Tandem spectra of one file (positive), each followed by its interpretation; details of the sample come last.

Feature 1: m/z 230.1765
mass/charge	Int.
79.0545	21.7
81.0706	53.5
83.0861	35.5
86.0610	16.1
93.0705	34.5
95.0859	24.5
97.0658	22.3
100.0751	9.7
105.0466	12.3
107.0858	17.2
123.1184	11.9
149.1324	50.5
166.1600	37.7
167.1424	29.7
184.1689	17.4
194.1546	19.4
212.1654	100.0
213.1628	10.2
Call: C12H24NO3+; most likely C12H23NO3 as [M+H]+. No structure assigned. Class: Fatty Acyls. (p = 0.94). Retention time: 2.8 min.
Assigned peaks: 79.0545 C6H7+ loss of C6H17NO3 | 81.0706 C6H9+ loss of C6H15NO3 | 83.0861 C6H11+ loss of C6H13NO3 | 86.0610 C4H8NO+ loss of C8H16O2 | 93.0705 C7H9+ loss of C5H15NO3 | 95.0859 C7H11+ loss of C5H13NO3 | 97.0658 C6H9O+ loss of C6H15NO2 | 100.0751 C5H10NO+ loss of C7H14O2 | 107.0858 C8H11+ loss of C4H13NO3 | 123.1184 C9H15+ loss of C3H9NO3 | 149.1324 C11H17+ loss of CH7NO3 | 166.1600 C11H20N+ loss of CH2O2 + H2O | 167.1424 C11H19O+ loss of CH5NO2 | 184.1689 C11H22NO+ loss of CH2O2 | 194.1546 C12H20NO+ loss of 2 H2O | 212.1654 C12H22NO2+ loss of H2O
Possible structures for C12H23NO3 [M+H]+ (probability): 12-amino-12-oxododecanoic acid, NC(=O)CCCCCCCCCCC(=O)O (in silico) 0.21 | none of these 0.79

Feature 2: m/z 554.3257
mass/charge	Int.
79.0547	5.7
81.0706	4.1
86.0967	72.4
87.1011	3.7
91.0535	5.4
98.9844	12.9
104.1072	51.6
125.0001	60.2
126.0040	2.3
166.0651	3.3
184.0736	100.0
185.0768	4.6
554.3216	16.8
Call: Fragments are those of a lysophosphatidylcholine. Mass fits LPC 21:6, C29H48NO7P, as [M+H]+. The chain is known only by its carbons and double bonds. Retention time: 3.6 min.
Assigned peaks: 79.0547 C6H7+ | 81.0706 C6H9+ | 86.0967 C5H12N+ | 91.0535 C7H7+ | 98.9844 H4O4P+ | 104.1072 C5H14NO+ | 125.0001 C2H6O4P+ | 184.0736 C5H15NO4P+ | 554.3216 C29H49NO7P+ (precursor)

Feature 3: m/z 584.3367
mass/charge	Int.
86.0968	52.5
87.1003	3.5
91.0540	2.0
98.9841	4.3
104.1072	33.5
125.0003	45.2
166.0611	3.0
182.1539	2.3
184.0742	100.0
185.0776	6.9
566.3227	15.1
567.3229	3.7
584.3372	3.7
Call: Ion formula C28H52NNaO8P+; adduct and structure open. Class: Glycerophospholipids. This ion alone may not settle the call. (p = 0.93). Retention time: 3.2 min.
Assigned peaks: 86.0968 C5H12N+ | 104.1072 C5H14NO+ | 566.3227 C28H50NNaO7P+ loss of H2O | 584.3372 C28H52NNaO8P+ (precursor)

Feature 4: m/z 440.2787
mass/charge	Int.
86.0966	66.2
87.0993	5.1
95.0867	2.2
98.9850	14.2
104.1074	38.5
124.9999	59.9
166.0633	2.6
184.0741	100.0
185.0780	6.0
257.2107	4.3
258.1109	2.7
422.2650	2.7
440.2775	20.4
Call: lysophosphatidylcholine; LPC 12:0; C20H42NO7P; [M+H]+. Retention time: 3.2 min.
Assigned peaks: 86.0966 C5H12N+ | 98.9850 H4O4P+ | 104.1074 C5H14NO+ | 124.9999 C2H6O4P+ | 257.2107 C15H29O3+ loss of C5H14NO4P | 440.2775 C20H43NO7P+ (precursor)

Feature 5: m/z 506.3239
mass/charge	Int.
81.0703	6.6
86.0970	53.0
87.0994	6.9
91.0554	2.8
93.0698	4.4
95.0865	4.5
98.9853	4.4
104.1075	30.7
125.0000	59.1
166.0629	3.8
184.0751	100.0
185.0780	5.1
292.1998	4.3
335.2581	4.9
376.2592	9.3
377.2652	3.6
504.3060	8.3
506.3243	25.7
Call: Level 3: LPC 17:2 | C25H48NO7P | [M+H]+. Double-bond position and branching are not determined. Retention time: 3.6 min.
Assigned peaks: 81.0703 C6H9+ | 86.0970 C5H12N+ | 93.0698 C7H9+ | 95.0865 C7H11+ | 98.9853 H4O4P+ | 104.1075 C5H14NO+ | 125.0000 C2H6O4P+ | 335.2581 C21H35O3+ loss of C4H14NO4P | 376.2592 C19H39NO4P+ loss of C6H10O3 | 506.3243 C25H49NO7P+ (precursor)

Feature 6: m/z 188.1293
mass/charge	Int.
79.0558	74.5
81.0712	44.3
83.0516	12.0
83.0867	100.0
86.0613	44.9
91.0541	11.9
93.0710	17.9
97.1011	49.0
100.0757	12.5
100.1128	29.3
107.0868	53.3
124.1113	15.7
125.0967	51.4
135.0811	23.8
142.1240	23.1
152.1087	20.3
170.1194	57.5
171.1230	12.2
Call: C9H18NO3+; most likely C9H17NO3 as [M+H]+. No structure assigned. Class: Fatty Acyls. (p = 0.96). Retention time: 2.5 min.
Assigned peaks: 79.0558 C6H7+ loss of C3H11NO3 | 81.0712 C6H9+ loss of C3H9NO3 | 83.0867 C6H11+ loss of C3H7NO3 | 86.0613 C4H8NO+ loss of C5H10O2 | 91.0541 C7H7+ loss of C2H11NO3 | 93.0710 C7H9+ loss of C2H9NO3 | 97.1011 C7H13+ loss of C2H5NO3 | 100.0757 C5H10NO+ loss of C4H8O2 | 100.1128 C6H14N+ loss of C3H4O3 | 107.0868 C8H11+ loss of CH7NO3 | 124.1113 C8H14N+ loss of CH2O2 + H2O | 125.0967 C8H13O+ loss of CH5NO2 | 135.0811 C9H11O+ loss of 2 H2O + NH3 | 142.1240 C8H16NO+ loss of CH2O2 | 152.1087 C9H14NO+ loss of 2 H2O | 170.1194 C9H16NO2+ loss of H2O
Possible structures for C9H17NO3 [M+H]+ (probability): 9-amino-9-oxononanoic acid, NC(=O)CCCCCCCC(=O)O 0.19 | none of these 0.81

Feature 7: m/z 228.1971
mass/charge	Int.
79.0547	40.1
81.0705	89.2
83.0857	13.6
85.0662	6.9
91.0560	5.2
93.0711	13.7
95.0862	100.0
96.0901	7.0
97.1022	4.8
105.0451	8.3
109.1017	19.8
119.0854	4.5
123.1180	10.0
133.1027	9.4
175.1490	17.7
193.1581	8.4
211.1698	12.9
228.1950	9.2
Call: Ion formula C13H26NO2+; adduct and structure open. (p = 0.98). Retention time: 3.1 min.
Assigned peaks: 79.0547 C6H7+ loss of C7H19NO2 | 81.0705 C6H9+ loss of C7H17NO2 | 83.0857 C6H11+ loss of C7H15NO2 | 85.0662 C5H9O+ loss of C8H17NO | 91.0560 C7H7+ loss of C6H19NO2 | 93.0711 C7H9+ loss of C6H17NO2 | 95.0862 C7H11+ loss of C6H15NO2 | 97.1022 C7H13+ loss of C6H13NO2 | 109.1017 C8H13+ loss of C5H13NO2 | 119.0854 C9H11+ loss of C4H15NO2 | 123.1180 C9H15+ loss of C4H11NO2 | 133.1027 C10H13+ loss of C3H13NO2 | 175.1490 C13H19+ loss of 2 H2O + NH3 | 193.1581 C13H21O+ loss of H2O + NH3 | 211.1698 C13H23O2+ loss of NH3 | 228.1950 C13H26NO2+ (precursor)

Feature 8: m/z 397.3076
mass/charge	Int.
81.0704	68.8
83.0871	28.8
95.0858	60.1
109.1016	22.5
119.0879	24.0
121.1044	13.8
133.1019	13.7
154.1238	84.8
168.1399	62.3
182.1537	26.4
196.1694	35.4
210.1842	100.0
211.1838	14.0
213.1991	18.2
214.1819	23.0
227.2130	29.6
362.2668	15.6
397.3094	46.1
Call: Ion formula C22H41N2O4+; adduct and structure open. (p = 0.94). Retention time: 2.9 min.
Assigned peaks: 81.0704 C6H9+ | 83.0871 C6H11+ | 95.0858 C7H11+ | 109.1016 C8H13+ | 133.1019 C10H13+ | 154.1238 C9H16NO+ | 168.1399 C10H18NO+ | 182.1537 C11H20NO+ | 196.1694 C12H22NO+ | 210.1842 C13H24NO+ loss of C9H17NO3 | 213.1991 C12H25N2O+ loss of C10H16O3 | 214.1819 C12H24NO2+ loss of C10H17NO2 | 227.2130 C13H27N2O+ loss of C9H14O3 | 362.2668 C22H36NO3+ loss of H2O + NH3 | 397.3094 C22H41N2O4+ (precursor)

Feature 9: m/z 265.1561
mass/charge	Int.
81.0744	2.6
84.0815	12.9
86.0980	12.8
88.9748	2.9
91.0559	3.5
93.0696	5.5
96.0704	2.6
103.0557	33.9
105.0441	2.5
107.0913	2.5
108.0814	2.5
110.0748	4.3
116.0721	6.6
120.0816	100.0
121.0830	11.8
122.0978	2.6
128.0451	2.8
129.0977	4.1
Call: C14H21N2O3+; most likely C14H20N2O3 as [M+H]+. No structure assigned. Class: Carboxylic acids and derivatives. (p = 0.93). Retention time: 2.4 min.
Assigned peaks: 84.0815 C5H10N+ loss of C9H11NO3 | 86.0980 C5H12N+ loss of C9H9NO3 | 93.0696 C7H9+ loss of C7H12N2O3 | 103.0557 C8H7+ loss of C6H14N2O3 | 116.0721 C5H10NO2+ loss of C9H11NO | 120.0816 C8H10N+ loss of C6H11NO3

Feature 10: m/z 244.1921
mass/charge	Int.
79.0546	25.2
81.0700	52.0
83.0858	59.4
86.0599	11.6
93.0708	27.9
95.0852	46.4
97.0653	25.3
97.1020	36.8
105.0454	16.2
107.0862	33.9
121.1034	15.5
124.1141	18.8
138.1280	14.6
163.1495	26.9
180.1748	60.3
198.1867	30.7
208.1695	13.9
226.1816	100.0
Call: Ion formula C13H26NO3+; adduct and structure open. Class: Fatty Acyls. (p = 1.00). Retention time: 2.8 min.
Assigned peaks: 79.0546 C6H7+ loss of C7H19NO3 | 81.0700 C6H9+ loss of C7H17NO3 | 83.0858 C6H11+ loss of C7H15NO3 | 86.0599 C4H8NO+ loss of C9H18O2 | 93.0708 C7H9+ loss of C6H17NO3 | 95.0852 C7H11+ loss of C6H15NO3 | 97.0653 C6H9O+ loss of C7H17NO2 | 97.1020 C7H13+ loss of C6H13NO3 | 107.0862 C8H11+ loss of C5H15NO3 | 124.1141 C8H14N+ loss of C5H12O3 | 138.1280 C9H16N+ loss of C4H10O3 | 163.1495 C12H19+ loss of CH7NO3 | 180.1748 C12H22N+ loss of CH2O2 + H2O | 198.1867 C12H24NO+ loss of CH2O2 | 208.1695 C13H22NO+ loss of 2 H2O | 226.1816 C13H24NO2+ loss of H2O

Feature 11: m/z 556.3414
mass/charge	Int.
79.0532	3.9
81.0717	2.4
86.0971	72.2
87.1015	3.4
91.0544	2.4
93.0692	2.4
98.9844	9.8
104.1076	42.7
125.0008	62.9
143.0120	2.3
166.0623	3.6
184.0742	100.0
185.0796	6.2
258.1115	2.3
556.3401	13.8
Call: Fragments are those of a lysophosphatidylcholine. Mass fits LPC 21:5, C29H50NO7P, as [M+H]+. Double-bond position and branching are not determined. Retention time: 3.8 min.
Assigned peaks: 86.0971 C5H12N+ | 98.9844 H4O4P+ | 104.1076 C5H14NO+ | 125.0008 C2H6O4P+ | 556.3401 C29H51NO7P+ (precursor)

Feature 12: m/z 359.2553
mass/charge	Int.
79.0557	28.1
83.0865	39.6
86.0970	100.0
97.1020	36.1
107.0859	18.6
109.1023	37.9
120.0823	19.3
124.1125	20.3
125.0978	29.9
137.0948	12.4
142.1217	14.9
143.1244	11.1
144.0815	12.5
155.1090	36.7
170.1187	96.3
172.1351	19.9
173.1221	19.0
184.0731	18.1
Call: Ion formula C18H35N2O5+; adduct and structure open. This ion alone may not settle the call. (p = 0.91). Retention time: 2.5 min.
Assigned peaks: 79.0557 C6H7+ | 83.0865 C6H11+ | 86.0970 C5H12N+ | 97.1020 C7H13+ | 107.0859 C8H11+ | 109.1023 C8H13+ | 120.0823 C8H10N+ | 124.1125 C8H14N+ | 125.0978 C8H13O+ | 137.0948 C9H13O+ | 142.1217 C8H16NO+ | 144.0815 C10H10N+ | 170.1187 C9H16NO2+ loss of C9H19NO3 | 172.1351 C9H18NO2+ loss of C9H17NO3

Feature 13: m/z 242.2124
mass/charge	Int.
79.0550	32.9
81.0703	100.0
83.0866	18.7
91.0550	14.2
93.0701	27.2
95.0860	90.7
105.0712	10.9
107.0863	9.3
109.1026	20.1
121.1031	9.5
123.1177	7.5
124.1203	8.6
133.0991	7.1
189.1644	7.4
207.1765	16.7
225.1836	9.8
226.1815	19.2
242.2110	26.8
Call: Ion formula C14H28NO2+; adduct and structure open. (p = 0.94). Retention time: 3.3 min.
Assigned peaks: 79.0550 C6H7+ loss of C8H21NO2 | 81.0703 C6H9+ loss of C8H19NO2 | 83.0866 C6H11+ loss of C8H17NO2 | 91.0550 C7H7+ loss of C7H21NO2 | 93.0701 C7H9+ loss of C7H19NO2 | 95.0860 C7H11+ loss of C7H17NO2 | 105.0712 C8H9+ loss of C6H19NO2 | 107.0863 C8H11+ loss of C6H17NO2 | 109.1026 C8H13+ loss of C6H15NO2 | 121.1031 C9H13+ loss of C5H15NO2 | 123.1177 C9H15+ loss of C5H13NO2 | 189.1644 C14H21+ loss of 2 H2O + NH3 | 207.1765 C14H23O+ loss of H2O + NH3 | 225.1836 C14H25O2+ loss of NH3 | 226.1815 C13H24NO2+ loss of CH4 | 242.2110 C14H28NO2+ (precursor)

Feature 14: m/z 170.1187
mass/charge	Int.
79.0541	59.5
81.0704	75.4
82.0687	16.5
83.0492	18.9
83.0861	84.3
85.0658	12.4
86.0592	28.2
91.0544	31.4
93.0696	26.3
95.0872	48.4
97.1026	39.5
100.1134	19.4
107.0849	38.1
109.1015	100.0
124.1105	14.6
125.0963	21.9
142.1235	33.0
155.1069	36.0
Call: Ion formula C9H16NO2+; adduct and structure open. (p = 1.00). Retention time: 2.5 min.
Assigned peaks: 79.0541 C6H7+ loss of C3H9NO2 | 81.0704 C6H9+ loss of C3H7NO2 | 83.0492 C5H7O+ loss of C4H9NO | 83.0861 C6H11+ loss of C3H5NO2 | 85.0658 C5H9O+ loss of C4H7NO | 86.0592 C4H8NO+ loss of C5H8O | 91.0544 C7H7+ loss of C2H9NO2 | 93.0696 C7H9+ loss of C2H7NO2 | 95.0872 C7H11+ loss of C2H5NO2 | 97.1026 C7H13+ loss of C2H3NO2 | 100.1134 C6H14N+ loss of C3H2O2 | 107.0849 C8H11+ loss of CH5NO2 | 109.1015 C8H13+ loss of CH3NO2 | 124.1105 C8H14N+ loss of CH2O2 | 125.0963 C8H13O+ loss of CH3NO | 142.1235 C8H16NO+ loss of CO

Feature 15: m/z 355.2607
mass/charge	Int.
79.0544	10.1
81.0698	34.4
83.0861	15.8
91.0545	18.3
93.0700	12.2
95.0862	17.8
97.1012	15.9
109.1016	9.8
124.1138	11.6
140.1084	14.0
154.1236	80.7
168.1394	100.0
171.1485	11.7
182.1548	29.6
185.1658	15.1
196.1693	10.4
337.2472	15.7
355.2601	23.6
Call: Ion formula C19H35N2O4+; adduct and structure open. (p = 0.99). Retention time: 2.7 min.
Assigned peaks: 79.0544 C6H7+ | 81.0698 C6H9+ | 83.0861 C6H11+ | 91.0545 C7H7+ | 93.0700 C7H9+ | 95.0862 C7H11+ | 97.1012 C7H13+ | 109.1016 C8H13+ | 124.1138 C8H14N+ | 140.1084 C8H14NO+ | 154.1236 C9H16NO+ | 168.1394 C10H18NO+ loss of C9H17NO3 | 171.1485 C9H19N2O+ loss of C10H16O3 | 182.1548 C11H20NO+ loss of C8H15NO3 | 185.1658 C10H21N2O+ loss of C9H14O3 | 196.1693 C12H22NO+ loss of C7H13NO3 | 337.2472 C19H33N2O3+ loss of H2O | 355.2601 C19H35N2O4+ (precursor)

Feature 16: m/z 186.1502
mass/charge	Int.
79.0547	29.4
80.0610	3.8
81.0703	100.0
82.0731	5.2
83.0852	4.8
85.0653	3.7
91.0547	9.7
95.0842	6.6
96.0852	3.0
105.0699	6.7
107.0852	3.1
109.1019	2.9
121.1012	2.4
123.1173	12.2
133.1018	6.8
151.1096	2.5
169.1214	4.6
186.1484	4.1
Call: Ion formula C10H20NO2+; adduct and structure open. (p = 1.00). Retention time: 2.6 min.
Assigned peaks: 79.0547 C6H7+ loss of C4H13NO2 | 81.0703 C6H9+ loss of C4H11NO2 | 83.0852 C6H11+ loss of C4H9NO2 | 91.0547 C7H7+ loss of C3H13NO2 | 95.0842 C7H11+ loss of C3H9NO2 | 105.0699 C8H9+ loss of C2H11NO2 | 123.1173 C9H15+ loss of CH5NO2 | 133.1018 C10H13+ loss of 2 H2O + NH3 | 169.1214 C10H17O2+ loss of NH3 | 186.1484 C10H20NO2+ (precursor)

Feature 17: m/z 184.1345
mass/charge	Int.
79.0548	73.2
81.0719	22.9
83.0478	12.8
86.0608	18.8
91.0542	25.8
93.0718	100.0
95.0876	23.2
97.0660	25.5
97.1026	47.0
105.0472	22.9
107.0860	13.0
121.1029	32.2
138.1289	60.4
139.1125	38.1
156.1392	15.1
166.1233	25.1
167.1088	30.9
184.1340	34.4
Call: Ion formula C10H18NO2+; adduct and structure open. (p = 1.00). Retention time: 2.6 min.
Assigned peaks: 79.0548 C6H7+ loss of C4H11NO2 | 81.0719 C6H9+ loss of C4H9NO2 | 83.0478 C5H7O+ loss of C5H11NO | 86.0608 C4H8NO+ loss of C6H10O | 91.0542 C7H7+ loss of C3H11NO2 | 93.0718 C7H9+ loss of C3H9NO2 | 95.0876 C7H11+ loss of C3H7NO2 | 97.0660 C6H9O+ loss of C4H9NO | 97.1026 C7H13+ loss of C3H5NO2 | 107.0860 C8H11+ loss of C2H7NO2 | 121.1029 C9H13+ loss of CH5NO2 | 138.1289 C9H16N+ loss of CH2O2 | 139.1125 C9H15O+ loss of CH3NO | 156.1392 C9H18NO+ loss of CO | 166.1233 C10H16NO+ loss of H2O | 167.1088 C10H15O2+ loss of NH3 | 184.1340 C10H18NO2+ (precursor)

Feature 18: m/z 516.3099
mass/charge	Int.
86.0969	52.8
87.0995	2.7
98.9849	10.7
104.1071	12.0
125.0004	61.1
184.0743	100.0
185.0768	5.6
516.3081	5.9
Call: Lipid: LPC 18:4 (C26H46NO7P, [M+H]+). Retention time: 3.4 min.
Assigned peaks: 86.0969 C5H12N+ | 98.9849 H4O4P+ | 104.1071 C5H14NO+ | 125.0004 C2H6O4P+ | 516.3081 C26H47NO7P+ (precursor)

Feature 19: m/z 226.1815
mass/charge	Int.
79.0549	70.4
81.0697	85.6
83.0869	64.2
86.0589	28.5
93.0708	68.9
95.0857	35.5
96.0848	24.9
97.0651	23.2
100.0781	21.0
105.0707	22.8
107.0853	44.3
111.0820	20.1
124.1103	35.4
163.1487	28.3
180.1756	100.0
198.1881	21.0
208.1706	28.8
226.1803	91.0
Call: Ion formula C13H24NO2+; adduct and structure open. (p = 1.00). Retention time: 2.9 min.
Assigned peaks: 79.0549 C6H7+ loss of C7H17NO2 | 81.0697 C6H9+ loss of C7H15NO2 | 83.0869 C6H11+ loss of C7H13NO2 | 86.0589 C4H8NO+ loss of C9H16O | 93.0708 C7H9+ loss of C6H15NO2 | 95.0857 C7H11+ loss of C6H13NO2 | 97.0651 C6H9O+ loss of C7H15NO | 105.0707 C8H9+ loss of C5H15NO2 | 107.0853 C8H11+ loss of C5H13NO2 | 111.0820 C7H11O+ loss of C6H13NO | 163.1487 C12H19+ loss of CH5NO2 | 180.1756 C12H22N+ loss of CH2O2 | 208.1706 C13H22NO+ loss of H2O | 226.1803 C13H24NO2+ (precursor)

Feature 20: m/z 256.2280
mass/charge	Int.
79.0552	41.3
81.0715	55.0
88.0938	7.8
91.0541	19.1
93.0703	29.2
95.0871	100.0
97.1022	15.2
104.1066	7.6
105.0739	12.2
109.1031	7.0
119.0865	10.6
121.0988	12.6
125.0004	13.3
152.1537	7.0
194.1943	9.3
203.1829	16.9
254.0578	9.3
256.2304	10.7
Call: Ion formula C15H30NO2+; adduct and structure open. (p = 0.98). Retention time: 3.4 min.
Assigned peaks: 79.0552 C6H7+ loss of C9H23NO2 | 81.0715 C6H9+ loss of C9H21NO2 | 91.0541 C7H7+ loss of C8H23NO2 | 93.0703 C7H9+ loss of C8H21NO2 | 95.0871 C7H11+ loss of C8H19NO2 | 97.1022 C7H13+ loss of C8H17NO2 | 104.1066 C5H14NO+ loss of C10H16O | 109.1031 C8H13+ loss of C7H17NO2 | 119.0865 C9H11+ loss of C6H19NO2 | 256.2304 C15H30NO2+ (precursor)

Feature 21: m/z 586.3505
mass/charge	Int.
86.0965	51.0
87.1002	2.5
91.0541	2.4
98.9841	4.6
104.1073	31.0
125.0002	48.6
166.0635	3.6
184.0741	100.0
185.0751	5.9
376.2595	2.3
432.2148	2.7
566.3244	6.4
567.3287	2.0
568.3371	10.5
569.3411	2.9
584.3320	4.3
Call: [M+H]+ of PC 22:4, C30H52NO8P. (p = 0.92). Retention time: 3.3 min.
Assigned peaks: 86.0965 C5H12N+ | 98.9841 H4O4P+ | 104.1073 C5H14NO+ | 125.0002 C2H6O4P+ | 568.3371 C30H51NO7P+ loss of H2O

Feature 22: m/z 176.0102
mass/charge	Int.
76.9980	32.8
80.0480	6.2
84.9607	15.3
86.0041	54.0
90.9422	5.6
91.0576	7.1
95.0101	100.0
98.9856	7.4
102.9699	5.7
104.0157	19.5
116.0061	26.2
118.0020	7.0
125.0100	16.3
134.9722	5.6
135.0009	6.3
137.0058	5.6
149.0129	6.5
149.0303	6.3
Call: Not annotated. Retention time: 2.1 min.

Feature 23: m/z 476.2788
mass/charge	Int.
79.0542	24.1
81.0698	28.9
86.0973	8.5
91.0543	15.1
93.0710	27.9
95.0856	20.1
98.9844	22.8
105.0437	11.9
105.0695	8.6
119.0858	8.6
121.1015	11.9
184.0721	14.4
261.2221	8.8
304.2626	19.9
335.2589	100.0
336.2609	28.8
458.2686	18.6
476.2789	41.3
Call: Ion formula C23H43NO7P+; adduct and structure open. Class: Glycerophospholipids. (p = 0.99). Retention time: 3.5 min.
Assigned peaks: 79.0542 C6H7+ | 81.0698 C6H9+ | 86.0973 C5H12N+ | 91.0543 C7H7+ | 93.0710 C7H9+ | 95.0856 C7H11+ | 98.9844 H4O4P+ | 105.0695 C8H9+ | 119.0858 C9H11+ | 121.1015 C9H13+ | 184.0721 C5H15NO4P+ | 261.2221 C18H29O+ | 304.2626 C20H34NO+ loss of C3H9O6P | 335.2589 C21H35O3+ loss of C2H8NO4P | 458.2686 C23H41NO6P+ loss of H2O | 476.2789 C23H43NO7P+ (precursor)

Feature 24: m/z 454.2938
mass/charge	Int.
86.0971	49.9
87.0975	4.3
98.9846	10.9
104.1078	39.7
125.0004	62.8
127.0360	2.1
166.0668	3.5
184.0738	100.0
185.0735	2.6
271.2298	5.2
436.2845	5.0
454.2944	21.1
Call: Lipid: LPC 13:0 (C21H44NO7P, [M+H]+). Retention time: 3.3 min.
Assigned peaks: 86.0971 C5H12N+ | 98.9846 H4O4P+ | 104.1078 C5H14NO+ | 125.0004 C2H6O4P+ | 184.0738 C5H15NO4P+ | 436.2845 C21H43NO6P+ loss of H2O | 454.2944 C21H45NO7P+ (precursor)

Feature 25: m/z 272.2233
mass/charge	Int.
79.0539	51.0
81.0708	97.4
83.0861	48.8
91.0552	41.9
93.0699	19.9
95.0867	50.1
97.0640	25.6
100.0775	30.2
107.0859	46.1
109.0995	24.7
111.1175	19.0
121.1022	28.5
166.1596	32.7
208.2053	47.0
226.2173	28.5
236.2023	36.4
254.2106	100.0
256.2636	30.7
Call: C15H30NO3+; most likely C15H29NO3 as [M+H]+. No structure assigned. Class: Fatty Acyls. (p = 0.92). Retention time: 3.2 min.
Assigned peaks: 79.0539 C6H7+ loss of C9H23NO3 | 81.0708 C6H9+ loss of C9H21NO3 | 83.0861 C6H11+ loss of C9H19NO3 | 91.0552 C7H7+ loss of C8H23NO3 | 93.0699 C7H9+ loss of C8H21NO3 | 95.0867 C7H11+ loss of C8H19NO3 | 97.0640 C6H9O+ loss of C9H21NO2 | 100.0775 C5H10NO+ loss of C10H20O2 | 107.0859 C8H11+ loss of C7H19NO3 | 109.0995 C8H13+ loss of C7H17NO3 | 111.1175 C8H15+ loss of C7H15NO3 | 121.1022 C9H13+ loss of C6H17NO3 | 166.1596 C11H20N+ loss of C4H10O3 | 208.2053 C14H26N+ loss of CH2O2 + H2O | 226.2173 C14H28NO+ loss of CH2O2 | 236.2023 C15H26NO+ loss of 2 H2O | 254.2106 C15H28NO2+ loss of H2O
Possible structures for C15H29NO3 [M+H]+ (probability): 15-amino-15-oxopentadecanoic acid, NC(=O)CCCCCCCCCCCCCC(=O)O (in silico) 0.13 | none of these 0.87

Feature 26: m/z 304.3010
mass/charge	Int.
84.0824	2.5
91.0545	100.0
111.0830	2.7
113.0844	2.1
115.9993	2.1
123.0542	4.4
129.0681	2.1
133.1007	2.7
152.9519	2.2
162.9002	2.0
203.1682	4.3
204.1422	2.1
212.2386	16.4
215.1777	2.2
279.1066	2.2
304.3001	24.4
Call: Ion formula C21H38N+; adduct and structure open. Class: Benzene and substituted derivatives. (p = 0.99). Retention time: 3.6 min.
Assigned peaks: 91.0545 C7H7+ | 212.2386 C14H30N+ loss of C7H8 | 304.3001 C21H38N+ (precursor)

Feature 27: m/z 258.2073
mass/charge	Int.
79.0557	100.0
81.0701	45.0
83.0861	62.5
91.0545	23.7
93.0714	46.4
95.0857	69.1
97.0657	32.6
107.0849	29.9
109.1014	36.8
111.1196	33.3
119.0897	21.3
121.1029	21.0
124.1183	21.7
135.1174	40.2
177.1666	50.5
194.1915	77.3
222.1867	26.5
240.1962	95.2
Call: C14H28NO3+; most likely C14H27NO3 as [M+H]+. No structure assigned. (p = 0.96). Retention time: 3.0 min.
Assigned peaks: 79.0557 C6H7+ loss of C8H21NO3 | 81.0701 C6H9+ loss of C8H19NO3 | 83.0861 C6H11+ loss of C8H17NO3 | 91.0545 C7H7+ loss of C7H21NO3 | 93.0714 C7H9+ loss of C7H19NO3 | 95.0857 C7H11+ loss of C7H17NO3 | 97.0657 C6H9O+ loss of C8H19NO2 | 107.0849 C8H11+ loss of C6H17NO3 | 109.1014 C8H13+ loss of C6H15NO3 | 121.1029 C9H13+ loss of C5H15NO3 | 135.1174 C10H15+ loss of C4H13NO3 | 194.1915 C13H24N+ loss of CH2O2 + H2O | 222.1867 C14H24NO+ loss of 2 H2O | 240.1962 C14H26NO2+ loss of H2O
Possible structures for C14H27NO3 [M+H]+ (probability): 14-amino-14-oxotetradecanoic acid, NC(=O)CCCCCCCCCCCCC(=O)O (in silico) 0.15 | none of these 0.85

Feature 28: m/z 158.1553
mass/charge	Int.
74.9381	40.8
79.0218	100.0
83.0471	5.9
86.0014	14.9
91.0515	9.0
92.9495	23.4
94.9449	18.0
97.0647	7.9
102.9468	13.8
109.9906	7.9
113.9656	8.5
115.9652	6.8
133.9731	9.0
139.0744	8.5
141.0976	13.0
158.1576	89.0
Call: Unknown. Retention time: 3.0 min.

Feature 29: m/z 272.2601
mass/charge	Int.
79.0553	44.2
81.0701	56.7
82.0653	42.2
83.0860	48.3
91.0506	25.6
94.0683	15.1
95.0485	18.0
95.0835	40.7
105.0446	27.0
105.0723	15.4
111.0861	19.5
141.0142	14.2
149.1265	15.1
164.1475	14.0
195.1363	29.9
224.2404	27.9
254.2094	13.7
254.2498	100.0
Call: Ion formula C16H34NO2+; adduct and structure open. (p = 0.94). Retention time: 3.1 min.
Assigned peaks: 79.0553 C6H7+ loss of C10H27NO2 | 81.0701 C6H9+ loss of C10H25NO2 | 82.0653 C5H8N+ loss of C11H26O2 | 83.0860 C6H11+ loss of C10H23NO2 | 95.0485 C6H7O+ loss of C10H27NO | 224.2404 C15H30N+ loss of CH4O2 | 254.2498 C16H32NO+ loss of H2O

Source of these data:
Organism or sample type: Mus musculus
MS platform: maXis
Material: footpad tissue
Project: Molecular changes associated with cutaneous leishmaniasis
